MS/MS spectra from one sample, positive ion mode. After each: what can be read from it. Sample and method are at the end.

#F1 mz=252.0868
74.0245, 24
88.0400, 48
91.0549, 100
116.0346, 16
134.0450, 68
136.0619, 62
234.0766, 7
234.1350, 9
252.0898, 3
[M+H]+, C12H13NO5, O=C(O)CC(NC(=O)Cc1ccccc1)C(=O)O, Phenylacetylaspartic acid [level 2]. Collision energy 27.5.
Peak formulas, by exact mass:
  74.0245: C2H4NO2+
  88.0400: C3H6NO2+
  91.0549: C7H7+ benzyl/tropylium
  116.0346: C4H6NO3+
  134.0450: C4H8NO4+ (piece *NC(CC(=O)O)C(=O)O)
  234.0766: C12H12NO4+ (H2O lost)
  252.0898: C12H14NO5+ (precursor)

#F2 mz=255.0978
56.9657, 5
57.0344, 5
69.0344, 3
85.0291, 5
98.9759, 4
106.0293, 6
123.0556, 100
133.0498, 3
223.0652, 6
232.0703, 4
[M]+ of Nicotinamide riboside (C11H15N2O5); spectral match. NC(=O)c1ccc[n+](C2OC(CO)C(O)C2O)c1. Collision energy 27.5.
Peak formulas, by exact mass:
  57.0344: C3H5O+
  69.0344: C4H5O+
  85.0291: C4H5O2+
  106.0293: C6H4NO+
  123.0556: C6H7N2O+

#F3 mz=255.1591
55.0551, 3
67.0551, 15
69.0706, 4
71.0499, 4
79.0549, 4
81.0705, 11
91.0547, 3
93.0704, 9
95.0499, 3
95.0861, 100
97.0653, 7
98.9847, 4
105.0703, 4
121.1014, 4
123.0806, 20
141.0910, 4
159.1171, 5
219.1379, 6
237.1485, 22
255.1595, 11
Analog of Sambucinol (CC1=CC23OC4C(O)CC(C)(C4(CO)O2)C3(C)CC1); mass difference -12.0000, -C. That gives C14H22O4 ([M+H]+). The scaffold is a hypothesis. Collision energy 27.5.
Peak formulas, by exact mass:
  67.0551: C5H7+
  69.0706: C5H9+
  79.0549: C6H7+
  81.0705: C6H9+
  91.0547: C7H7+
  93.0704: C7H9+
  95.0861: C7H11+
  97.0653: C6H9O+
  121.1014: C9H13+
  123.0806: C8H11O+
  159.1171: C12H15+ (C2H8O4 lost)
  219.1379: C14H19O2+ (2 H2O lost)
  237.1485: C14H21O3+ (H2O lost)
  255.1595: C14H23O4+ (precursor)

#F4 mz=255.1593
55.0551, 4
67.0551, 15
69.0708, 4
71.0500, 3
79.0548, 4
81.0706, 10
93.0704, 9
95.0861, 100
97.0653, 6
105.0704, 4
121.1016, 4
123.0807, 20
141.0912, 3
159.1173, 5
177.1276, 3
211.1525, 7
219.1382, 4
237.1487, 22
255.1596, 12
Level 3: related to the [M+H]+ ion of Sambucinol, CC1=CC23OC4C(O)CC(C)(C4(CO)O2)C3(C)CC1, with -C (-12.0000 Da). Formula C14H22O4, [M+H]+. The scaffold is a hypothesis. Collision energy 27.5.
Peak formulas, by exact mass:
  67.0551: C5H7+
  69.0708: C5H9+
  79.0548: C6H7+
  81.0706: C6H9+
  93.0704: C7H9+
  95.0861: C7H11+
  97.0653: C6H9O+
  121.1016: C9H13+
  123.0807: C8H11O+
  159.1173: C12H15+ (C2H8O4 lost)
  219.1382: C14H19O2+ (2 H2O lost)
  237.1487: C14H21O3+ (H2O lost)
  255.1596: C14H23O4+ (precursor)

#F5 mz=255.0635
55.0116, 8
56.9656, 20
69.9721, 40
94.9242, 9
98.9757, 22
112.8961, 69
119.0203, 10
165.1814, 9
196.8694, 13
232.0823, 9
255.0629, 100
No confident match or formula. Collision energy 27.5.

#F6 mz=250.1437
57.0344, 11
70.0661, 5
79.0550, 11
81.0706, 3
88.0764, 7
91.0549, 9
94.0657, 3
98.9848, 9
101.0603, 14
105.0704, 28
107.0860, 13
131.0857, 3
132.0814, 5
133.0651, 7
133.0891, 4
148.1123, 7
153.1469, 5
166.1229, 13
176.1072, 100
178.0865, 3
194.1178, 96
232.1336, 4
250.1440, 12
The ion is C14H20NO3+. Confidence 0.99. Collision energy 27.5.
Peak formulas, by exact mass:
  57.0344: C3H5O+
  70.0661: C4H8N+
  79.0550: C6H7+
  88.0764: C4H10NO+
  91.0549: C7H7+
  101.0603: C5H9O2+
  105.0704: C8H9+
  107.0860: C8H11+
  132.0814: C9H10N+
  133.0651: C9H9O+
  148.1123: C10H14N+
  166.1229: C10H16NO+ (C4H4O2 lost)
  176.1072: C11H14NO+ (C3H6O2 lost)
  194.1178: C11H16NO2+ (C3H4O lost)
  232.1336: C14H18NO2+ (H2O lost)
  250.1440: C14H20NO3+ (precursor)

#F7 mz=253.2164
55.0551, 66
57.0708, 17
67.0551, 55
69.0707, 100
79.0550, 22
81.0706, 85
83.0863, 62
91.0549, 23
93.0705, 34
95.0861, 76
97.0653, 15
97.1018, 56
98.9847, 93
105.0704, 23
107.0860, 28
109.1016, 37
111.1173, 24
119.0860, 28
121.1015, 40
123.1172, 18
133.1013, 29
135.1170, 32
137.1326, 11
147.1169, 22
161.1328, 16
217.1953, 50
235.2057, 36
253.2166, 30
The ion is C16H29O2+. Confidence 1.00. Collision energy 27.5.
Peak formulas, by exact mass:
  55.0551: C4H7+
  57.0708: C4H9+
  67.0551: C5H7+
  69.0707: C5H9+
  79.0550: C6H7+
  81.0706: C6H9+
  83.0863: C6H11+
  91.0549: C7H7+
  93.0705: C7H9+
  95.0861: C7H11+
  97.0653: C6H9O+
  97.1018: C7H13+
  105.0704: C8H9+
  107.0860: C8H11+
  109.1016: C8H13+
  111.1173: C8H15+
  119.0860: C9H11+
  121.1015: C9H13+
  123.1172: C9H15+
  133.1013: C10H13+
  135.1170: C10H15+
  137.1326: C10H17+
  217.1953: C16H25+ (2 H2O lost)
  235.2057: C16H27O+ (H2O lost)
  253.2166: C16H29O2+ (precursor)

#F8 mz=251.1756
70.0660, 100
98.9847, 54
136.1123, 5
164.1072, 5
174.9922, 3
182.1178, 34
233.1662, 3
The ion is C14H23N2O2+. Confidence 0.99. Collision energy 27.5.
Peak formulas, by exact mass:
  70.0660: C4H8N+
  136.1123: C9H14N+
  164.1072: C10H14NO+ (C4H9NO lost)
  182.1178: C10H16NO2+ (C4H7N lost)

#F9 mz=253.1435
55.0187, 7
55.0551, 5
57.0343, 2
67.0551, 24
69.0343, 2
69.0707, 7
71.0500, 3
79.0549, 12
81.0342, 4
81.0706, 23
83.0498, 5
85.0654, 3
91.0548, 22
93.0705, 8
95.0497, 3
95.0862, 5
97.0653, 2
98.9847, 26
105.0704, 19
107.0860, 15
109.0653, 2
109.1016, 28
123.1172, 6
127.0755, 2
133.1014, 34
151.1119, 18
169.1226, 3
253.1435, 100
The ion is C14H21O4+. Confidence 0.99. Collision energy 27.5.
Peak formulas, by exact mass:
  55.0187: C3H3O+
  55.0551: C4H7+
  57.0343: C3H5O+
  67.0551: C5H7+
  69.0343: C4H5O+
  69.0707: C5H9+
  71.0500: C4H7O+
  79.0549: C6H7+
  81.0342: C5H5O+
  81.0706: C6H9+
  83.0498: C5H7O+
  85.0654: C5H9O+
  91.0548: C7H7+
  93.0705: C7H9+
  95.0497: C6H7O+
  95.0862: C7H11+
  97.0653: C6H9O+
  105.0704: C8H9+
  107.0860: C8H11+
  109.0653: C7H9O+
  109.1016: C8H13+
  123.1172: C9H15+
  127.0755: C7H11O2+
  133.1014: C10H13+
  151.1119: C10H15O+
  169.1226: C10H17O2+ (C4H4O2 lost)
  253.1435: C14H21O4+ (precursor)

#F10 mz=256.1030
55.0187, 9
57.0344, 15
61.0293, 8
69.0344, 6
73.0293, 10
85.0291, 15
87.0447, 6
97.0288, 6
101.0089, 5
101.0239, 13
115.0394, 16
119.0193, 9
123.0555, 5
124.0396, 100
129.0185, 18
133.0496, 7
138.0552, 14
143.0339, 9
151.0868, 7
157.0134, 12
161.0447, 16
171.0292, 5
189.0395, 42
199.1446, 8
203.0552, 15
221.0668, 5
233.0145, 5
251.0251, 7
The ion is C8H18NO8+. Confidence 1.00. Collision energy 27.5.
Peak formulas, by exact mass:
  55.0187: C3H3O+
  57.0344: C3H5O+
  61.0293: C2H5O2+
  69.0344: C4H5O+
  73.0293: C3H5O2+
  85.0291: C4H5O2+
  87.0447: C4H7O2+
  97.0288: C5H5O2+
  101.0239: C4H5O3+
  115.0394: C5H7O3+
  129.0185: C5H5O4+
  133.0496: C5H9O4+
  143.0339: C6H7O4+
  157.0134: C6H5O5+ (C2H13NO3 lost)
  161.0447: C6H9O5+ (C2H9NO3 lost)
  171.0292: C7H7O5+ (CH11NO3 lost)
  189.0395: C7H9O6+ (CH9NO2 lost)
  203.0552: C8H11O6+ (2 H2O + NH3 lost)
  221.0668: C8H13O7+ (H2O + NH3 lost)

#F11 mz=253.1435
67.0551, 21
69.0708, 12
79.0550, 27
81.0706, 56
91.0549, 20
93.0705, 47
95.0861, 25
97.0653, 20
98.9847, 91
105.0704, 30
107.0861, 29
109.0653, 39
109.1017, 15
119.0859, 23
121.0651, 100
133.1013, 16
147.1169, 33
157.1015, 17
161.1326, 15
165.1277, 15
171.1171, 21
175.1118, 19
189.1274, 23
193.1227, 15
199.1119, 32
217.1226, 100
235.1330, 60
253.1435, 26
The ion is C14H21O4+. Confidence 1.00. Collision energy 27.5.
Peak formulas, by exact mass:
  67.0551: C5H7+
  69.0708: C5H9+
  79.0550: C6H7+
  81.0706: C6H9+
  91.0549: C7H7+
  93.0705: C7H9+
  95.0861: C7H11+
  97.0653: C6H9O+
  105.0704: C8H9+
  107.0861: C8H11+
  109.0653: C7H9O+
  109.1017: C8H13+
  119.0859: C9H11+
  121.0651: C8H9O+
  133.1013: C10H13+
  147.1169: C11H15+
  157.1015: C12H13+ (C2H8O4 lost)
  161.1326: C12H17+ (C2H4O4 lost)
  165.1277: C11H17O+ (C3H4O3 lost)
  171.1171: C13H15+ (CH6O4 lost)
  175.1118: C12H15O+ (C2H6O3 lost)
  189.1274: C13H17O+ (CH2O2 + H2O lost)
  193.1227: C12H17O2+ (C2H4O2 lost)
  199.1119: C14H15O+ (3 H2O lost)
  217.1226: C14H17O2+ (2 H2O lost)
  235.1330: C14H19O3+ (H2O lost)
  253.1435: C14H21O4+ (precursor)

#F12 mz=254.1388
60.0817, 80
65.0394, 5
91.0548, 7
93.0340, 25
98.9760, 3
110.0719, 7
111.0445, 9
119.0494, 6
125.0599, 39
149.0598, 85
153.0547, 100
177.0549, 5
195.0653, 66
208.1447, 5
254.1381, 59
The ion is C13H20NO4+. Confidence 1.00. Collision energy 27.5.
Peak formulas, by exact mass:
  60.0817: C3H10N+
  65.0394: C5H5+
  91.0548: C7H7+
  93.0340: C6H5O+
  111.0445: C6H7O2+
  119.0494: C8H7O+
  125.0599: C7H9O2+
  149.0598: C9H9O2+
  153.0547: C8H9O3+
  177.0549: C10H9O3+ (C3H11NO lost)
  195.0653: C10H11O4+ (C3H9N lost)
  254.1381: C13H20NO4+ (precursor)

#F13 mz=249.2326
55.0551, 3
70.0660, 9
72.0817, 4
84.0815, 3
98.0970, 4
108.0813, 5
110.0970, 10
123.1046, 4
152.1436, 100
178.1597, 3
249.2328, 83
The ion is C16H29N2+. Confidence 0.97. Collision energy 27.5.
Peak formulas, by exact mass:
  70.0660: C4H8N+
  98.0970: C6H12N+
  108.0813: C7H10N+
  110.0970: C7H12N+
  152.1436: C10H18N+ (C6H11N lost)
  249.2328: C16H29N2+ (precursor)

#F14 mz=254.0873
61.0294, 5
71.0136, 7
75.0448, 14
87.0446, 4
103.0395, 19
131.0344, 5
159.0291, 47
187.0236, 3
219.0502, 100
Ion C8H16NO8+, likely [M+NH4]+ of C8H12O8; structure open. Confidence 0.99. Collision energy 27.5.
Peak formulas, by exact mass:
  61.0294: C2H5O2+
  71.0136: C3H3O2+
  75.0448: C3H7O2+
  87.0446: C4H7O2+
  103.0395: C4H7O3+
  131.0344: C5H7O4+
  159.0291: C6H7O5+ (C2H9NO3 lost)
  219.0502: C8H11O7+ (H2O + NH3 lost)
Structure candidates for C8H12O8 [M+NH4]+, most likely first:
  COC(=O)C(O)C(O)(C(=O)OC)C(=O)OC (in silico) (0.13)
  COC(=O)C(O)C(O)(CC(=O)O)C(=O)OC (0.09)
  none of these (0.78)

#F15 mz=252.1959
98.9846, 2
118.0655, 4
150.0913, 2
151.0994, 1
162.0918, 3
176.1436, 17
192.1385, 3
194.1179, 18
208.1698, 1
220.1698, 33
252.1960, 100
The ion is C15H26NO2+. Confidence 0.97. Collision energy 27.5.
Peak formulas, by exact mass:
  118.0655: C8H8N+
  150.0913: C9H12NO+
  176.1436: C12H18N+ (C3H8O2 lost)
  192.1385: C12H18NO+ (C3H8O lost)
  194.1179: C11H16NO2+ (C4H10 lost)
  220.1698: C14H22NO+ (CH4O lost)
  252.1960: C15H26NO2+ (precursor)

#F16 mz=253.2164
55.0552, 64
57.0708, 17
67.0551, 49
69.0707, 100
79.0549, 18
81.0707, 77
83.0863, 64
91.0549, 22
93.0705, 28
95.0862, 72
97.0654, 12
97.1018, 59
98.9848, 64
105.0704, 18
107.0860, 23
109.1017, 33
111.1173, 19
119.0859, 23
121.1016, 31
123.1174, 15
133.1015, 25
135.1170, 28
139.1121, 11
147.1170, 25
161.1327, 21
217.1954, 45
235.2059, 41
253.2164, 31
The ion is C16H29O2+. Class: Fatty Acyls. Confidence 1.00. Collision energy 27.5.
Peak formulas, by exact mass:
  55.0552: C4H7+
  57.0708: C4H9+
  67.0551: C5H7+
  69.0707: C5H9+
  79.0549: C6H7+
  81.0707: C6H9+
  83.0863: C6H11+
  91.0549: C7H7+
  93.0705: C7H9+
  95.0862: C7H11+
  97.0654: C6H9O+
  97.1018: C7H13+
  105.0704: C8H9+
  107.0860: C8H11+
  109.1017: C8H13+
  111.1173: C8H15+
  119.0859: C9H11+
  121.1016: C9H13+
  123.1174: C9H15+
  133.1015: C10H13+
  135.1170: C10H15+
  139.1121: C9H15O+
  217.1954: C16H25+ (2 H2O lost)
  235.2059: C16H27O+ (H2O lost)
  253.2164: C16H29O2+ (precursor)

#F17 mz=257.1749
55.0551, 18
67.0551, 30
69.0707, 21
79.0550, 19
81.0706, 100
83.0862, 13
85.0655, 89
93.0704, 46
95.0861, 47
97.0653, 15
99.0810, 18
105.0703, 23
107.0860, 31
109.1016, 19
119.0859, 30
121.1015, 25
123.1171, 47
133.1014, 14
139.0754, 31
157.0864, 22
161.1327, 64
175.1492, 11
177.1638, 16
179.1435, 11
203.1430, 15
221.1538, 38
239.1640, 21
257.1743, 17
The ion is C14H25O4+. Confidence 1.00. Collision energy 27.5.
Peak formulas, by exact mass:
  55.0551: C4H7+
  67.0551: C5H7+
  69.0707: C5H9+
  79.0550: C6H7+
  81.0706: C6H9+
  83.0862: C6H11+
  85.0655: C5H9O+
  93.0704: C7H9+
  95.0861: C7H11+
  97.0653: C6H9O+
  99.0810: C6H11O+
  105.0703: C8H9+
  107.0860: C8H11+
  109.1016: C8H13+
  119.0859: C9H11+
  121.1015: C9H13+
  123.1171: C9H15+
  133.1014: C10H13+
  139.0754: C8H11O2+
  157.0864: C8H13O3+
  161.1327: C12H17+ (C2H8O4 lost)
  175.1492: C13H19+ (CH6O4 lost)
  177.1638: C13H21+ (CH4O4 lost)
  179.1435: C12H19O+ (C2H6O3 lost)
  203.1430: C14H19O+ (3 H2O lost)
  221.1538: C14H21O2+ (2 H2O lost)
  239.1640: C14H23O3+ (H2O lost)
  257.1743: C14H25O4+ (precursor)

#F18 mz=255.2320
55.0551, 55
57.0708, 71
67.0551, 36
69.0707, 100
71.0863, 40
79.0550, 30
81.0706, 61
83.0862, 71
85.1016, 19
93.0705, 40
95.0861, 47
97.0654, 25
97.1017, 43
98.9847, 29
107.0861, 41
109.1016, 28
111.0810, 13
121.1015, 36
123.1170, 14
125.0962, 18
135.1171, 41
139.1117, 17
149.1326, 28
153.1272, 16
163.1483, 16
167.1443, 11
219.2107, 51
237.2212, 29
The ion is C16H31O2+. Class: Fatty Acyls. Confidence 1.00. Collision energy 27.5.
Peak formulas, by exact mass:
  55.0551: C4H7+
  57.0708: C4H9+
  67.0551: C5H7+
  69.0707: C5H9+
  71.0863: C5H11+
  79.0550: C6H7+
  81.0706: C6H9+
  83.0862: C6H11+
  85.1016: C6H13+
  93.0705: C7H9+
  95.0861: C7H11+
  97.0654: C6H9O+
  97.1017: C7H13+
  107.0861: C8H11+
  109.1016: C8H13+
  111.0810: C7H11O+
  121.1015: C9H13+
  123.1170: C9H15+
  125.0962: C8H13O+
  135.1171: C10H15+
  139.1117: C9H15O+
  153.1272: C10H17O+
  167.1443: C11H19O+ (C5H12O lost)
  219.2107: C16H27+ (2 H2O lost)
  237.2212: C16H29O+ (H2O lost)

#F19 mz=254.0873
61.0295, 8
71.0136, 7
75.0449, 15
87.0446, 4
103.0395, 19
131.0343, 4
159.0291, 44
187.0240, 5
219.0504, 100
Ion C8H16NO8+, likely [M+NH4]+ of C8H12O8; structure open. Confidence 0.99. Collision energy 27.5.
Peak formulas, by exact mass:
  61.0295: C2H5O2+
  71.0136: C3H3O2+
  75.0449: C3H7O2+
  87.0446: C4H7O2+
  103.0395: C4H7O3+
  159.0291: C6H7O5+ (C2H9NO3 lost)
  187.0240: C7H7O6+ (CH9NO2 lost)
  219.0504: C8H11O7+ (H2O + NH3 lost)
Structure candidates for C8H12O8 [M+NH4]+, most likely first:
  COC(=O)C(O)C(O)(C(=O)OC)C(=O)OC (in silico) (0.13)
  COC(=O)C(O)C(O)(CC(=O)O)C(=O)OC (0.09)
  none of these (0.78)

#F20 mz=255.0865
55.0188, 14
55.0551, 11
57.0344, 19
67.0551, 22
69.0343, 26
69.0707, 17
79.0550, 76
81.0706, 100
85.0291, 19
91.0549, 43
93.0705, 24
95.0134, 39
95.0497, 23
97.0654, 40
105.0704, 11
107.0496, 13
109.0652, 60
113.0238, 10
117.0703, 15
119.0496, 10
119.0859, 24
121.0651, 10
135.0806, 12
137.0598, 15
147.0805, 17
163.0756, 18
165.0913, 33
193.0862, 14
The ion is C12H15O6+. Confidence 0.97. Collision energy 27.5.
Peak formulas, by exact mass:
  55.0188: C3H3O+
  55.0551: C4H7+
  57.0344: C3H5O+
  67.0551: C5H7+
  69.0343: C4H5O+
  69.0707: C5H9+
  79.0550: C6H7+
  81.0706: C6H9+
  85.0291: C4H5O2+
  91.0549: C7H7+
  93.0705: C7H9+
  95.0134: C5H3O2+
  95.0497: C6H7O+
  97.0654: C6H9O+
  105.0704: C8H9+
  107.0496: C7H7O+
  109.0652: C7H9O+
  113.0238: C5H5O3+
  117.0703: C9H9+
  119.0496: C8H7O+
  119.0859: C9H11+
  121.0651: C8H9O+
  135.0806: C9H11O+
  137.0598: C8H9O2+
  147.0805: C10H11O+
  163.0756: C10H11O2+ (C2H4O4 lost)
  165.0913: C10H13O2+ (C2H2O4 lost)
  193.0862: C11H13O3+ (CH2O3 lost)
Structure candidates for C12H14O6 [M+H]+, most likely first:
  C=C(CO)C(=O)OC1C2CC3(C)C(=O)OC1C3O2 (0.08)
  C=CC12OC3(C)OC4C5OC(C)(OC41)OC2C5O3 (0.04)
  none of these (0.88)

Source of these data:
Source given for the study: Robinia pseudoacacia
Instrument: Q Exactive
Project: Reference metabolome of Robinia pseudoacacia, several tissues, redundant spectra removed
